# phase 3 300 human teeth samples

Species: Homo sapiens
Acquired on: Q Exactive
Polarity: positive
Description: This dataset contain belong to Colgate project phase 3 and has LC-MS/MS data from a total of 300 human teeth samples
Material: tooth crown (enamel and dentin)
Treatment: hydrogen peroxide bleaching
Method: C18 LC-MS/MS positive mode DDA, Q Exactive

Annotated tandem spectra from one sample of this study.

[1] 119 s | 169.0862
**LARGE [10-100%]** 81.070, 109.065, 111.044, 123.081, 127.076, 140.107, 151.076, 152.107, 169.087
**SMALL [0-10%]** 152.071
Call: C9H13O3+; most likely C9H12O3 as [M+H]+. No structure assigned. Estimated probability 0.93.
Chance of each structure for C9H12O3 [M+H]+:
- 0.40 3-methyl-2-(3-oxobutyl)-2H-furan-5-one, CC(=O)CCC1OC(=O)C=C1C
- 0.10 3,5-dimethyl-5-(2-oxopropyl)furan-2-one, CC(=O)CC1(C)C=C(C)C(=O)O1
- 0.05 CC(=O)CCC1=C(C)COC1=O (in silico)
- 0.45 something else
Peaks:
- 81.070 C6H9+
- 109.065 C7H9O+
- 111.044 C6H7O2+
- 123.081 C8H11O+
- 127.076 C7H11O2+
- 151.076 C9H11O2+
- 169.087 precursor

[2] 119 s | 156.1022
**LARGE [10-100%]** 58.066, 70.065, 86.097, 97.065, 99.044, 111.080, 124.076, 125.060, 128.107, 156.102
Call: Ion formula C8H14NO2+; adduct and structure open. Estimated probability 1.00.
Peaks:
- 58.066 C3H8N+
- 70.065 C4H8N+
- 86.097 C5H12N+
- 97.065 C6H9O+
- 99.044 C5H7O2+
- 111.080 C7H11O+
- 124.076 C7H10NO+
- 125.060 C7H9O2+
- 128.107 C7H14NO+
- 156.102 precursor

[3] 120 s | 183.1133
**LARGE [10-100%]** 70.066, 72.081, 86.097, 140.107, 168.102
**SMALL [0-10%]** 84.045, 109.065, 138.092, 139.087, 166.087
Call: C9H15N2O2+; most likely C9H14N2O2 as [M+H]+. No structure assigned. Estimated probability 0.72.
Peaks:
- 70.066 C4H8N+
- 72.081 C4H10N+
- 84.045 C4H6NO+
- 86.097 C5H12N+
- 109.065 C7H9O+
- 138.092 C8H12NO+
- 139.087 C7H11N2O+
- 140.107 C8H14NO+
- 166.087 C9H12NO2+

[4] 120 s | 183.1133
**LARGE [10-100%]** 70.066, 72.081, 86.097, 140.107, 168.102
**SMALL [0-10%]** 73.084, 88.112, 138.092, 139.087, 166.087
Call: C9H15N2O2+; most likely C9H14N2O2 as [M+H]+. No structure assigned. Estimated probability 0.72.
Peaks:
- 70.066 C4H8N+
- 72.081 C4H10N+
- 86.097 C5H12N+
- 138.092 C8H12NO+
- 139.087 C7H11N2O+
- 140.107 C8H14NO+
- 166.087 C9H12NO2+

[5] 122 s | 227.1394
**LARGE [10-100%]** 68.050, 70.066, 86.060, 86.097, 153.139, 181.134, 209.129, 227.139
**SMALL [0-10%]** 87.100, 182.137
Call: C11H19N2O3+; most likely C11H18N2O3 as [M+H]+. No structure assigned. Estimated probability 0.94.
Chance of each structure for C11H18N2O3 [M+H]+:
- 0.27 CC(C)CC1NC(=O)C2C(O)CCN2C1=O
- 0.12 cyclo(L-Leu-L-4-Hyp), CC(C)CC1NC(=O)C2CC(O)CN2C1=O
- 0.09 cyclo(2-Hydroxy-Pro-Leu), CC(C)CC1NC(=O)C2(O)CCCN2C1=O
- 0.06 CCC(C)C1NC(=O)C2C(O)CCN2C1=O
- 0.06 CC(C)CC1N=C(O)C2CCC(O)N2C1=O
- 0.40 something else
Peaks:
- 68.050 C4H6N+
- 70.066 C4H8N+
- 86.060 C4H8NO+
- 86.097 C5H12N+
- 153.139 C9H17N2+
- 181.134 C10H17N2O+
- 209.129 C11H17N2O2+
- 227.139 precursor

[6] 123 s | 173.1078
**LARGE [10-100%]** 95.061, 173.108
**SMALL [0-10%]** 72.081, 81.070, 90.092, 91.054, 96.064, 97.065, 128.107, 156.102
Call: Ion formula C11H13N2+; adduct and structure open. Estimated probability 0.99.
Peaks:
- 81.070 C6H9+
- 91.054 C7H7+
- 95.061 C5H7N2+
- 173.108 precursor

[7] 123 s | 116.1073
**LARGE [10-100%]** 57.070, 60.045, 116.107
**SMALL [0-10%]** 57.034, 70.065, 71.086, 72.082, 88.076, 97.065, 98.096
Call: Level 3: related to the [M+H]+ ion of Valnoctamide, CCC(C)C(CC)C(N)=O, with -C2H4 (-28.0313 Da). Likely C6H13NO, observed as [M+H]+. Treat the relationship as a lead only.
Peaks:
- 57.034 C3H5O+
- 57.070 C4H9+
- 60.045 C2H6NO+
- 70.065 C4H8N+
- 71.086 C5H11+
- 72.082 C4H10N+
- 88.076 C4H10NO+
- 98.096 C6H12N+
- 116.107 precursor

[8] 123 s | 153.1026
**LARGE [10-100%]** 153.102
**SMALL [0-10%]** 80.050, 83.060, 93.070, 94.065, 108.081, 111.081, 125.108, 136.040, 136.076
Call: Ion formula C8H13N2O+; adduct and structure open. Estimated probability 0.98.
Peaks:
- 80.050 C5H6N+
- 83.060 C4H7N2+
- 93.070 C7H9+
- 94.065 C6H8N+
- 108.081 C7H10N+
- 111.081 C7H11O+
- 125.108 C7H13N2+
- 136.076 C8H10NO+
- 153.102 precursor

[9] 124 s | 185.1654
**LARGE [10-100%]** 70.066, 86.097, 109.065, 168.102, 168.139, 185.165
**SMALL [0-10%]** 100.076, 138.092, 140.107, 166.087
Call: Ion formula C10H21N2O+; adduct and structure open. Estimated probability 0.97.
Peaks:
- 70.066 C4H8N+
- 86.097 C5H12N+
- 100.076 C5H10NO+
- 140.107 C8H14NO+
- 168.139 C10H18NO+
- 185.165 precursor

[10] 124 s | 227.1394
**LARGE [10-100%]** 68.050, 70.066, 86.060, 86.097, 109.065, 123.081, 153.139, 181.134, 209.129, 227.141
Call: C11H19N2O3+; most likely C11H18N2O3 as [M+H]+. No structure assigned. Likely class: Carboxylic acids and derivatives. Estimated probability 0.96.
Chance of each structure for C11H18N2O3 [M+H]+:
- 0.17 CC(C)CC1NC(=O)C2C(O)CCN2C1=O
- 0.08 CC(C)CC1N=C(O)C2CCC(O)N2C1=O
- 0.07 cyclo(2-Hydroxy-Pro-Leu), CC(C)CC1NC(=O)C2(O)CCCN2C1=O
- 0.68 something else
Peaks:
- 68.050 C4H6N+
- 70.066 C4H8N+
- 86.060 C4H8NO+
- 86.097 C5H12N+
- 109.065 C7H9O+
- 123.081 C8H11O+
- 153.139 C9H17N2+
- 181.134 C10H17N2O+
- 209.129 C11H17N2O2+
- 227.141 precursor

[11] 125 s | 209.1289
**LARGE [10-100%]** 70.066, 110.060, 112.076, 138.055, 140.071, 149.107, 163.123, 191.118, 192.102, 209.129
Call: Ion formula C11H17N2O2+; adduct and structure open. Estimated probability 0.97.
Peaks:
- 70.066 C4H8N+
- 110.060 C6H8NO+
- 112.076 C6H10NO+
- 138.055 C7H8NO2+
- 140.071 C7H10NO2+
- 149.107 C9H13N2+
- 163.123 C10H15N2+
- 191.118 C11H15N2O+
- 192.102 C11H14NO2+
- 209.129 precursor

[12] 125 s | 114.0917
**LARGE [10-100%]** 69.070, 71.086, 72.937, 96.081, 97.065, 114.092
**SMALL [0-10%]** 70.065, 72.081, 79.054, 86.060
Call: Ion formula C6H12NO+; adduct and structure open. Estimated probability 1.00.
Peaks:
- 69.070 C5H9+
- 70.065 C4H8N+
- 71.086 C5H11+
- 72.081 C4H10N+
- 79.054 C6H7+
- 86.060 C4H8NO+
- 96.081 C6H10N+
- 97.065 C6H9O+
- 114.092 precursor

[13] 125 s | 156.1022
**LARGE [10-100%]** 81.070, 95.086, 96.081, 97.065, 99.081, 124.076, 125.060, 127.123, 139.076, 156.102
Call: Ion formula C8H14NO2+; adduct and structure open. Estimated probability 1.00.
Peaks:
- 81.070 C6H9+
- 95.086 C7H11+
- 96.081 C6H10N+
- 97.065 C6H9O+
- 99.081 C6H11O+
- 124.076 C7H10NO+
- 125.060 C7H9O2+
- 139.076 C8H11O2+
- 156.102 precursor

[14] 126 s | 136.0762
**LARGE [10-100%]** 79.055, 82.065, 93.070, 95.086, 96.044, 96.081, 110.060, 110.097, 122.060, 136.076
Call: Ion formula C8H10NO+; adduct and structure open. Estimated probability 0.95.
Peaks:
- 79.055 C6H7+
- 82.065 C5H8N+
- 93.070 C7H9+
- 96.044 C5H6NO+
- 110.060 C6H8NO+
- 122.060 C7H8NO+
- 136.076 precursor

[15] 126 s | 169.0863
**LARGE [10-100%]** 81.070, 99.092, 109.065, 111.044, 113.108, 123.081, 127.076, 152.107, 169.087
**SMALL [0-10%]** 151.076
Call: C9H13O3+; most likely C9H12O3 as [M+H]+. No structure assigned. Estimated probability 0.91.
Chance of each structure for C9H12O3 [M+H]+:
- 0.21 3-methyl-2-(3-oxobutyl)-2H-furan-5-one, CC(=O)CCC1OC(=O)C=C1C
- 0.10 3,5-dimethyl-5-(2-oxopropyl)furan-2-one, CC(=O)CC1(C)C=C(C)C(=O)O1
- 0.05 CC(=O)CCC1=C(C)COC1=O (in silico)
- 0.64 something else
Peaks:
- 81.070 C6H9+
- 109.065 C7H9O+
- 111.044 C6H7O2+
- 123.081 C8H11O+
- 127.076 C7H11O2+
- 151.076 C9H11O2+
- 169.087 precursor

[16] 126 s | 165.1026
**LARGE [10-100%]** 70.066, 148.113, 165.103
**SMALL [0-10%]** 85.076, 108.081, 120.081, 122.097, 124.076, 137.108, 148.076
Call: Ion formula C9H13N2O+; adduct and structure open. Estimated probability 0.99.
Peaks:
- 70.066 C4H8N+
- 85.076 C4H9N2+
- 108.081 C7H10N+
- 120.081 C8H10N+
- 122.097 C8H12N+
- 124.076 C7H10NO+
- 137.108 C8H13N2+
- 148.076 C9H10NO+
- 165.103 precursor

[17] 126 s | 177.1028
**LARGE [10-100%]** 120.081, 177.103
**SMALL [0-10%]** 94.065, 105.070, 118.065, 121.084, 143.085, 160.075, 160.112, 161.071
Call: Ion formula C10H13N2O+; adduct and structure open. Estimated probability 0.99.
Peaks:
- 105.070 C8H9+
- 120.081 C8H10N+
- 160.075 C10H10NO+
- 177.103 precursor

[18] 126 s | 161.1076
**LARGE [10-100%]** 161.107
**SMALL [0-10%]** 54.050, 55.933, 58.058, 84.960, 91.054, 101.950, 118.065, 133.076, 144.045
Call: C10H13N2+; most likely C10H12N2 as [M+H]+. No structure assigned. Estimated probability 0.97.
Chance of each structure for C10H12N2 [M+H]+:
- 0.26 tolazoline, c1ccc(CC2=NCCN2)cc1
- 0.03 2,3,5,9b-tetrahydro-1H-pyrazolo[5,1-a]isoindole, c1ccc2c(c1)CN1NCCC21
- 0.71 something else
Peaks:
- 91.054 C7H7+
- 118.065 C8H8N+
- 133.076 C8H9N2+
- 161.107 precursor

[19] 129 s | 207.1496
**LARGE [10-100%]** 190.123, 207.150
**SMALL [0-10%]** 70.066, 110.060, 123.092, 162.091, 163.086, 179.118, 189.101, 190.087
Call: Ion formula C12H19N2O+; adduct and structure open. Estimated probability 0.99.
Peaks:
- 70.066 C4H8N+
- 110.060 C6H8NO+
- 123.092 C7H11N2+
- 162.091 C10H12NO+
- 163.086 C9H11N2O+
- 179.118 C10H15N2O+
- 190.123 C12H16NO+
- 207.150 precursor

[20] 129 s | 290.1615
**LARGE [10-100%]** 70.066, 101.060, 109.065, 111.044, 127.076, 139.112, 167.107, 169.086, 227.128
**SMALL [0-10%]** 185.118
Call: Ion formula C13H24NO6+; adduct and structure open. Estimated probability 0.99.
Peaks:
- 101.060 C5H9O2+
- 109.065 C7H9O+
- 111.044 C6H7O2+
- 127.076 C7H11O2+
- 139.112 C9H15O+
- 167.107 C10H15O2+
- 169.086 C9H13O3+
- 185.118 C10H17O3+
- 227.128 C12H19O4+
